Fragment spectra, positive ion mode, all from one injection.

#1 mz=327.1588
(103.054 71) C8H7+
(105.070 21)
(121.065 67) C8H9O+
(131.049 183) C9H7O+
(133.065 328) C9H9O+
(135.080 76) C9H11O+
(137.060 1000) C8H9O2+
(145.065 83) C10H9O+
(151.075 138) C9H11O2+
(157.065 37)
(161.060 21)
(163.076 748) C10H11O2+
(175.075 43) C11H11O2+
(189.091 22)
(263.106 69) C18H15O2+ (loss of C2H8O2)
(295.098 25)
(295.133 115) C19H19O3+ (loss of CH4O)
(327.161 80) precursor
Which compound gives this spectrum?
Composition C20H23O4+; not identified further. Confidence 1.00. It comes off at 2.5 min.

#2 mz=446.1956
(76.022 581) C2H6NS+
(79.055 35) C6H7+
(83.049 114) C5H7O+
(84.045 96) C4H6NO+
(86.097 42)
(93.070 33)
(95.086 28) C7H11+
(116.016 122) C4H6NOS+
(130.050 180) C5H8NO3+
(139.112 663) C9H15O+
(142.032 43) C6H8NOS+
(144.011 169) C5H6NO2S+
(162.022 750) C5H8NO3S+
(179.048 1000)
(215.049 42)
(233.059 357)
(249.149 53)
(291.064 26) C10H15N2O6S+
(308.091 268) C10H18N3O6S+
Annotation?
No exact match. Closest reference: a known compound, CC(C)=CCCC(C)=CCNC(CCC(=O)NC(CS)C(=O)NCC(=O)O)C(=O)O ([M+H]+ 444.2163), shifted by +1.9793 (+O -CH2). That gives C19H31N3O7S ([M+H]+). The formula is firmer than the structure. It comes off at 2.4 min.

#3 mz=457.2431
(183.183 16)
(185.222 17)
(203.052 135) C6H12NaO6+
(277.178 258) C15H26NaO3+
(279.193 171) C15H28NaO3+
(457.243 1000) precursor
What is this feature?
Ion C21H38NaO9+, likely [M+Na]+ of C21H38O9; structure open. Confidence 0.99. It comes off at 2.5 min.

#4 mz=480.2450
(81.070 108) C6H9+
(83.049 28)
(85.029 109) C4H5O2+
(93.070 39)
(95.085 21)
(97.029 111) C5H5O2+
(97.065 629) C6H9O+
(105.070 21)
(107.086 381) C8H11+
(109.065 34)
(109.101 291) C8H13+
(115.039 89) C5H7O3+
(123.117 139) C9H15+
(127.039 32)
(133.050 27)
(133.101 96) C10H13+
(137.096 25)
(145.049 37)
(151.112 1000) C10H15O+
(432.144 20)
What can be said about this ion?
Ion C21H38NO11+, likely [M+NH4]+ of C21H34O11; structure open. Confidence 0.99. It comes off at 2.5 min.

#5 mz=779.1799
(118.086 52)
(121.997 47)
(122.843 50)
(136.844 45)
(147.044 115) C9H7O2+
(282.121 59)
(295.195 55)
(321.038 68)
(453.081 393)
(779.181 1000) precursor
Identity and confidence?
Ion C36H36NaO18+, likely [M+Na]+ of C36H36O18; structure open. Confidence 0.98. It comes off at 2.4 min.

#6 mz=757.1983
(91.054 27)
(119.049 66)
(147.044 1000) C9H7O2+
(165.055 36) C9H9O3+
(287.055 38) C15H11O6+
(291.086 62) C15H15O6+
(299.055 244) C16H11O6+
(309.096 30) C15H17O7+
(311.055 30)
(325.070 31)
(329.066 417) C17H13O7+
(339.087 34)
(353.066 196) C19H13O7+
(365.066 32)
(377.066 33) C21H13O7+
(383.076 101) C20H15O8+
(395.076 80)
(413.087 80) C21H17O9+
(431.097 110)
(449.108 114) C21H21O11+
Annotation?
Level 3: C36H36O18 | [M+H]+ | Isoorientin-2''-O-(6'''-(E)-P-coumaroyl)-glucoside or isomer | O=C(C=Cc1ccc(O)cc1)OCC1OC(OC2C(c3c(O)cc4oc(-c5ccc(O)c(O)c5)cc(=O)c4c3O)OC(CO)C(O)C2O)C(O)C(O)C1O. It comes off at 2.4 min.

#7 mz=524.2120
(85.029 76) C4H5O2+
(131.086 163) C10H11+
(145.050 25)
(145.065 47) C10H9O+
(157.065 105) C11H9O+
(159.081 408) C11H11O+
(173.060 54) C11H9O2+
(175.076 24)
(185.060 119) C12H9O2+
(189.091 58) C12H13O2+
(203.070 1000) C12H11O3+
(213.148 20)
(221.081 59) C12H13O4+
(233.080 157) C13H13O4+
(338.205 25)
Annotation?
Ion C25H34NO11+, likely [M+NH4]+ of C25H30O11; structure open. Confidence 0.99. It comes off at 2.4 min.

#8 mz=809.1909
(177.055 170) C10H9O3+
(248.274 50)
(453.079 371)
(471.090 183)
(596.688 45)
(689.150 146)
(809.189 1000) precursor
Identity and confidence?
Ion C37H38NaO19+, likely [M+Na]+ of C37H38O19; structure open. Likely class: Flavonoids. Confidence 0.98. It comes off at 2.4 min.
Ranked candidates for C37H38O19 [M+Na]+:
COc1cc(C=CC(=O)OCC2OC(OC3C(c4c(O)cc5oc(-c6ccc(O)c(O)c6)cc(=O)c5c4O)OC(CO)C(O)C3O)C(O)C(O)C2O)ccc1O (10%)
not listed (90%)

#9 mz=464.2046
(76.022 476) C2H6NS+
(79.055 33)
(83.049 97) C5H7O+
(84.045 84) C4H6NO+
(86.096 28)
(88.076 40) C4H10NO+
(93.070 30)
(116.016 118) C4H6NOS+
(130.050 141) C5H8NO3+
(139.112 664) C9H15O+
(142.032 38)
(144.011 138) C5H6NO2S+
(162.022 734) C5H8NO3S+
(170.027 29)
(178.092 22)
(179.049 1000)
(214.126 27)
(215.049 35)
(233.059 262)
(245.058 27)
(291.063 25)
(308.091 541) C10H18N3O6S+
(317.151 37)
(338.398 21)
Best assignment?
Ion C19H34N3O8S+, likely [M+H]+ of C19H33N3O8S; structure open. Likely class: Carboxylic acids and derivatives. Confidence 0.99. It comes off at 2.5 min.
Ranked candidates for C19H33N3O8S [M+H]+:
GSHNA, CCCCCC1OC(O)CC1SCC(NC(=O)CCC(N)C(=O)O)C(=O)NCC(=O)O (43%)
4-hydroxynonenal glutathione, CCCCCC(O)C(CC=O)SCC(NC(=O)CCC(N)C(=O)O)C(=O)NCC(=O)O (22%)
CCCCCC(O)CC=C(O)NC(CCC(=O)NC(CS)C(=O)NCC(=O)O)C(=O)O (3%)
not listed (32%)

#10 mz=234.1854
(79.952 21)
(91.054 57) C7H7+
(95.086 40) C7H11+
(105.070 222) C8H9+
(119.085 92) C9H11+
(121.101 37)
(125.927 23)
(127.115 23)
(131.086 103) C10H11+
(133.101 250) C10H13+
(143.086 27)
(145.102 224) C11H13+ (loss of C4H11NO)
(149.096 46) C10H13O+ (loss of C5H11N)
(157.102 28)
(159.117 36)
(161.096 200) C11H13O+ (loss of C4H11N)
(163.112 196) C11H15O+ (loss of C4H9N)
(175.076 25)
(175.112 60) C12H15O+ (loss of C3H9N)
(175.148 25)
(176.080 29)
(187.148 49) C14H19+ (loss of CH5NO)
(189.128 38)
(199.149 100) C15H19+ (loss of H2O + NH3)
(203.144 33)
(205.159 1000) C14H21O+ (loss of CH3N)
(216.175 41) C15H22N+ (loss of H2O)
(217.159 489) C15H21O+ (loss of NH3)
(234.186 962) precursor
Best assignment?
Composition C15H24NO+; not identified further. Confidence 1.00. It comes off at 2.5 min.

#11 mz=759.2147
(81.034 43) C5H5O+
(139.075 26)
(165.055 1000) C9H9O3+
(183.065 52) C9H11O4+
(271.061 40)
(283.060 264) C16H11O5+
(295.060 42) C17H11O5+
(309.101 20)
(313.070 486) C17H13O6+
(337.071 217) C19H13O6+
(361.071 24)
(367.081 110) C20H15O7+
(379.083 106) C21H15O7+
(397.091 91) C21H17O8+
(415.104 120) C21H19O9+
(433.115 94) C21H21O10+
Annotation?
Ion C36H39O18+, likely [M+H]+ of C36H38O18; structure open. Likely class: Tannins. Confidence 1.00. It comes off at 2.6 min.

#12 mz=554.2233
(85.029 56)
(129.070 27) C10H9+
(157.065 26) C11H9O+
(174.068 111) C11H10O2+•
(175.076 53) C11H11O2+
(187.075 110) C12H11O2+
(189.091 226) C12H13O2+
(203.071 41) C12H11O3+
(205.050 42)
(215.071 112) C13H11O3+
(233.081 1000) C13H13O4+
(251.092 85) C13H15O5+
What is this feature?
Level 3: related to the [M+NH4]+ ion of Isolariciresinol 9'-O-glucoside, COc1cc(C2c3cc(O)c(OC)cc3CC(CO)C2COC2OC(CO)C(O)C(O)C2O)ccc1O, with +O -H2 (+13.9793 Da). Ion C26H36NO12+, neutral C26H32O12. Reads as CH2 oxidized to a carbonyl. The formula is firmer than the structure. It comes off at 2.5 min.

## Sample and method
Source: Cucumis melo
MS platform: Q Exactive
Material: stem 5
Treatment: uninoculated control
Dataset: bacterized plants
Tags: Bacterized plants
